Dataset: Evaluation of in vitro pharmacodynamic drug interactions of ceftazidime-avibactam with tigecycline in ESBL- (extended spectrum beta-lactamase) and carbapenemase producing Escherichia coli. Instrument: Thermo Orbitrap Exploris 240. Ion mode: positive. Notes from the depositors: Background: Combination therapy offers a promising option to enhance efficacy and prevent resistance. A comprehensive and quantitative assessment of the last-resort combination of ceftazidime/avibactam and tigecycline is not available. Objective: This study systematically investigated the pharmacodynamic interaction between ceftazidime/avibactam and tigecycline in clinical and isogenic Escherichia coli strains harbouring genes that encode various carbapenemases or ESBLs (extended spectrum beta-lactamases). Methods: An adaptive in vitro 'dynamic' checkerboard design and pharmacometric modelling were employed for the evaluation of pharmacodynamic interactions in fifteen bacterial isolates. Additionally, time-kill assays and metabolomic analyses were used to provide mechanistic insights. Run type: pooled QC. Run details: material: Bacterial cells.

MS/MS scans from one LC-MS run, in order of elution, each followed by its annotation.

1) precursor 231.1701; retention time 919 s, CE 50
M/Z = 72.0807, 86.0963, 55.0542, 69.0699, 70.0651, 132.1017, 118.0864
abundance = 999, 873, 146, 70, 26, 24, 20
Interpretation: Neutral formula C11H22N2O3 ([M+H]+); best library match ValylIsoleucine, SMILES C(N)(C(=O)NC(C(=O)O)C(C)CC)C(C)C. A positional isomer or stereoisomer could give the same spectrum.
Peaks: m/z 55.0542 C4H7+ | m/z 70.0651 C4H8N+ | m/z 72.0807 C4H10N+ | m/z 86.0963 C5H12N+ | m/z 132.1017 C6H14NO2+

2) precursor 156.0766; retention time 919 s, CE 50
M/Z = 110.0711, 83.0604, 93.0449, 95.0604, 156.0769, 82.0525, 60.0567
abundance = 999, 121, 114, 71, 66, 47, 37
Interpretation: Putatively histidine (C6H9N3O2, [M+H]+): NC(Cc1cnc[nH]1)C(=O)O.
Peaks: m/z 83.0604 C4H7N2+ (piece *Cc1cnc[nH]1) | m/z 93.0449 C5H5N2+ | m/z 95.0604 C5H7N2+ | m/z 110.0711 C5H8N3+ histidine immonium | m/z 156.0769 C6H10N3O2+ precursor

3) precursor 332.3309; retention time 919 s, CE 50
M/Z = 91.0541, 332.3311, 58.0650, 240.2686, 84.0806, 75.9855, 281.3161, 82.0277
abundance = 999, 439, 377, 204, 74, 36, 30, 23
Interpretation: The ion is C23H42N+. (p = 1.00).
Peaks: m/z 58.0650 C3H8N+ | m/z 84.0806 C5H10N+ | m/z 91.0541 C7H7+ | m/z 240.2686 C16H34N+ | m/z 332.3311 C23H42N+ precursor

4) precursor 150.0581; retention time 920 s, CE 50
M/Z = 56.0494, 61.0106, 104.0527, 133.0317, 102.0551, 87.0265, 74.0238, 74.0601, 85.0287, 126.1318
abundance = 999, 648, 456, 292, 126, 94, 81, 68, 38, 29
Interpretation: Putatively Methionine (C5H11NO2S, [M+H]+): CSCCC(N)C(=O)O Regioisomers cannot be ruled out by MS2.
Peaks: m/z 56.0494 C3H6N+ | m/z 61.0106 C2H5S+ | m/z 74.0238 C2H4NO2+ | m/z 74.0601 C3H8NO+ | m/z 85.0287 C4H5O2+ | m/z 87.0265 C4H7S+ | m/z 102.0551 C4H8NO2+ | m/z 104.0527 C4H10NS+ | m/z 133.0317 C5H9O2S+

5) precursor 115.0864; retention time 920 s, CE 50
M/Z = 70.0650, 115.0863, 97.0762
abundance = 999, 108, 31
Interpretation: The ion is C5H11N2O+. May be an in-source fragment. (p = 1.00).
Peaks: m/z 70.0650 C4H8N+ | m/z 115.0863 C5H11N2O+ precursor

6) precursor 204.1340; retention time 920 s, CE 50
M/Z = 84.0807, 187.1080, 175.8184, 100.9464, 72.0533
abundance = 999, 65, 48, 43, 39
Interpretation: The ion is C8H18N3O3+. Likely class: Carboxylic acids and derivatives. (p = 0.99).
Peaks: m/z 84.0807 C5H10N+ | m/z 187.1080 C8H15N2O3+
Structure candidates for C8H17N3O3 [M+H]+, most likely first: lysylglycine, NCCCCC(N)C(=O)NCC(=O)O 0.19 | not listed 0.81

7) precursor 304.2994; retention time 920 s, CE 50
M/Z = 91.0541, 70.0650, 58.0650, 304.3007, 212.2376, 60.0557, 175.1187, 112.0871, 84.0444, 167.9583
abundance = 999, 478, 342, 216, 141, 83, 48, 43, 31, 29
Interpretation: Benzododecinium, CCCCCCCCCCCC[N+](C)(C)Cc1ccccc1 or a close isomer (C21H38N, [M]+). (p = 0.93).
Peaks: m/z 58.0650 C3H8N+ | m/z 70.0650 C4H8N+ | m/z 91.0541 C7H7+ | m/z 212.2376 C14H30N+ | m/z 304.3007 C21H38N+ precursor
Structure candidates for C21H38N [M]+, most likely first: Benzododecinium, CCCCCCCCCCCC[N+](C)(C)Cc1ccccc1 0.93 | not listed 0.07

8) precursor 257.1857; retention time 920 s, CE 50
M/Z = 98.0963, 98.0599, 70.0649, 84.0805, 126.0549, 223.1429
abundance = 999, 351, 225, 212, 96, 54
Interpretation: The ion is C13H25N2O3+. (p = 0.97).
Peaks: m/z 70.0649 C4H8N+ | m/z 84.0805 C5H10N+ | m/z 98.0599 C5H8NO+ | m/z 98.0963 C6H12N+ | m/z 126.0549 C6H8NO2+ | m/z 223.1429 C12H19N2O2+
